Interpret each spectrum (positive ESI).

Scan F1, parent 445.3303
329.248:999[C22H33O2+] 99.081:988[C6H11O+] 81.070:841[C6H9+] 427.327:779 109.101:763[C8H13+] 409.314:279 107.086:244[C8H11+] 121.102:218[C9H13+] 113.097:197 159.117:164[C12H15+] 95.086:160[C7H11+] 409.267:125 301.217:119[C20H29O2+] 245.154:111 428.328:105 157.102:104[C12H13+] 171.117:91[C13H15+] 135.081:91[C9H11O+] 353.248:89 119.086:85[C9H11+] 330.251:85 161.097:84[C11H13O+] 229.159:83[C16H21O+] 123.117:83 69.071:81[C5H9+] 215.144:80 93.070:80[C7H9+] 173.134:79 105.071:73[C8H9+] 313.217:72 133.102:70[C10H13+] 327.235:69 237.167:69 427.272:68 381.281:67 247.170:65
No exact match. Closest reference: Ecdysone, CC(C(O)CCC(C)(C)O)C1CCC2(O)C3=CC(=O)C4CC(O)C(O)CC4(C)C3CCC12C ([M+H-H2O]+ 447.3105), shifted by -1.9793 (+CH2 -O). 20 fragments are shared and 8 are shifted. Ion formula C28H45O4+. The formula is firmer than the structure. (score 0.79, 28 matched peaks). Retention 234 s.

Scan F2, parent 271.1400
271.141:999[C11H19N4O4+ (precursor)] 166.087:843[C9H12NO2+] 70.066:470[C4H8N+] 254.113:205[C11H16N3O4+] 130.097:173[C5H12N3O+] 127.039:158[C6H7O3+] 60.056:135 99.044:123[C5H7O2+] 97.029:120[C5H5O2+] 85.029:107[C4H5O2+] 112.087:107[C5H10N3+] 69.034:105[C4H5O+] 84.081:102[C5H10N+] 152.071:74[C8H10NO2+] 81.034:52[C5H5O+] 109.029:52[C6H5O2+] 110.071:50[C5H8N3+] 114.055:42[C5H8NO2+] 123.092:39[C7H11N2+] 167.090:38 116.071:37[C5H10NO2+] 125.024:36[C6H5O3+] 211.109:35[C10H15N2O3+] 72.081:31 168.102:28 126.137:26 212.092:26
Ion formula C11H19N4O4+; adduct and structure open. Class: Carboxylic acids and derivatives. Retention 24 s.

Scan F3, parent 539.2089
138.055:999[C7H8NO2+] 168.066:321[C8H10NO3+] 246.098:298[C10H16NO6+] 186.077:274[C8H12NO4+] 126.055:254[C6H8NO2+] 144.066:224[C6H10NO3+] 469.084:77 231.791:68 509.014:68 292.934:60 51.059:45
C21H35N2O14+; most likely C21H34N2O14 as [M+H]+. No structure assigned. Class: Organooxygen compounds. Retention 35 s.
Ranked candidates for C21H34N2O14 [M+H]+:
  CC(=O)NC1C(OC2C(CO)OC(O)C(NC(C)=O)C2OC(C)C(=O)O)OC(CO)C(O)C1OC(C)=O (in silico), p=0.09
  CC(=O)NC1C(OC2C(CO)OC(O)C(NC(C)=O)C2OC(C)=O)OC(CO)C(O)C1OC(C)C(=O)O (in silico), p=0.08
  (DAG)(NAM)-None, CC(=O)NC1C(OC2C(CO)OC(O)C(NC(C)=O)C2OC(C)C(=O)O)OC(COC(C)=O)C(O)C1O, p=0.03
  none of these, p=0.80

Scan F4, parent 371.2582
353.247:999[C24H33O2+] 371.258:645[C24H35O3+ (precursor)] 335.238:244[C24H31O+] 95.086:133[C7H11+] 157.101:107[C12H13+] 147.117:105[C11H15+] 107.086:104[C8H11+] 197.133:100[C15H17+] 93.070:82[C7H9+] 354.253:81 105.070:81[C8H9+] 109.101:80[C8H13+] 225.164:77[C17H21+] 229.159:74[C16H21O+] 81.070:69[C6H9+] 181.123:65 121.102:65[C9H13+] 175.112:65 355.207:62 185.133:61[C14H17+] 211.149:61[C16H19+] 67.929:57 145.101:56[C11H13+]
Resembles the [M+H-H2O]+ spectrum of 12-Ketolithocholic acid (CC(CCC(=O)O)C1CCC2C3CCC4CC(O)CCC4(C)C3CC(=O)C12C, m/z 373.2737); the precursor differs by -H2. 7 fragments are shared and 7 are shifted. Ion formula C24H35O3+. The formula is firmer than the structure. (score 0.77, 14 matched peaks). Retention 200 s.

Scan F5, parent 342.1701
342.170:999[C20H24NO4+ (precursor)] 58.066:605[C3H8N+] 297.111:487[C18H17O4+] 265.086:405[C17H13O3+] 116.071:96[C5H10NO2+] 86.097:87[C5H12N+] 64.075:49 95.979:43 54.907:40
Ion formula C20H24NO4+; adduct and structure open. Class: Aporphines. Retention 154 s.

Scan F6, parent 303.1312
303.131:999[C14H20N2NaO4+ (precursor)] 120.081:163[C8H10N+] 86.097:127[C5H12N+] 157.133:42[C8H17N2O+] 253.882:32 259.112:26 107.993:26 112.948:25 70.066:25[C4H8N+]
[M+Na]+ of C14H20N2O4: Tyrosyl-Valine, CC(C)C(NC(=O)C(N)Cc1ccc(O)cc1)C(=O)O, or an isomer much like it. Class: Carboxylic acids and derivatives. This ion alone may not settle the call. Retention 132 s.

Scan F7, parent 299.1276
281.117:999[C18H17O3+] 123.044:918[C7H7O2+] 145.101:828[C11H13+] 133.065:397[C9H9O+] 253.195:345 107.049:325[C7H7O+] 171.118:317[C13H15+] 143.085:291[C11H11+] 147.117:249[C11H15+] 131.085:247[C10H11+] 81.070:243[C6H9+] 183.117:242[C14H15+] 67.055:235[C5H7+] 137.061:215[C8H9O2+] 164.955:197 173.134:196 107.086:195[C8H11+] 62.920:167 63.088:160
Ion formula C18H19O4+; adduct and structure open. Retention 175 s.

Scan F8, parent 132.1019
86.097:999[C5H12N+] 90.055:224[C3H8NO2+] 72.937:82 69.070:52[C5H9+] 113.964:48 87.026:35
Ion formula C6H14NO2+; adduct and structure open. Class: Carboxylic acids and derivatives. May be an in-source fragment. Retention 20 s.

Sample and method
Organism: Rattus norvegicus
Instrument: Q Exactive
Preparation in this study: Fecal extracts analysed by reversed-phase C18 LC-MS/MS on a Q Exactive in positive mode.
Run details: setting: chronic disruption of rhythms; treatment: prebiotic diet; material: feces
Title: ONR Primary - Rat - fecal
Repository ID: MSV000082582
